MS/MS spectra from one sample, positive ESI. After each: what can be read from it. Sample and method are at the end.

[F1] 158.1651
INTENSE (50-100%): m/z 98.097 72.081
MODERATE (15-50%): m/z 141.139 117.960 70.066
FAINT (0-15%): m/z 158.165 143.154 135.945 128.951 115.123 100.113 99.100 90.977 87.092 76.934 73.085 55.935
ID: Likely formula C8H19N3 ([M+H]+, ion C8H20N3+). Class: Organonitrogen compounds. (p = 0.96). Eluted at 8.3 min.
Candidates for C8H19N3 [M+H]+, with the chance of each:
  1,4,7-Triazacycloundecane, C1CCNCCNCCNC1, p=0.50
  1,4,8-triazacycloundecane, C1CNCCCNCCNC1, p=0.05
  not listed, p=0.45

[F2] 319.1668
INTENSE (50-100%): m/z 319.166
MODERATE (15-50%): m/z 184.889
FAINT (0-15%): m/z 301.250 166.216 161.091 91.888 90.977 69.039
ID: No annotation. Eluted at 8.3 min.

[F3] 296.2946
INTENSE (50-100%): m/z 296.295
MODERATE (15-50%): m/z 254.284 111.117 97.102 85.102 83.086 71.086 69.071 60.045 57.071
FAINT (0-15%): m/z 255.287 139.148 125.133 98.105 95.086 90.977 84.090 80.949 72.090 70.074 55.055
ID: Fragments: 254.284 C17H36N+, 83.086 C6H11+, 69.071 C5H9+. Composition C19H38NO+; not identified further. (p = 1.00). Eluted at 8.2 min.

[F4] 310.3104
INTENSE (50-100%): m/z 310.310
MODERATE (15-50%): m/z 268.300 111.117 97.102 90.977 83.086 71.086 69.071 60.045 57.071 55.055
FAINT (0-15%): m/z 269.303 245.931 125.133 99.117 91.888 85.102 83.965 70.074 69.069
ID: Composition C20H40NO+; not identified further. (p = 1.00). Eluted at 8.3 min.
Candidates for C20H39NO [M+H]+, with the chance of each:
  N-[(Z)-octadec-9-enyl]acetamide, CCCCCCCCC=CCCCCCCCCNC(C)=O, p=0.30
  not listed, p=0.70

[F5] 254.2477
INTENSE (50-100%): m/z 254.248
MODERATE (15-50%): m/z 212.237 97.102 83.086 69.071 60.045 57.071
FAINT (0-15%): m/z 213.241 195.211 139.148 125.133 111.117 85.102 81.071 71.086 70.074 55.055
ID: Likely formula C16H31NO ([M+H]+, ion C16H32NO+). (p = 0.82). Eluted at 8.2 min.

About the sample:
Mass spectrometer: Q Exactive
Study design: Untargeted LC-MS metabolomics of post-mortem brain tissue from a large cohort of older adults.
Sample: run type: blank
Study: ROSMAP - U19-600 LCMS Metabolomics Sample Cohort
Keywords: brain
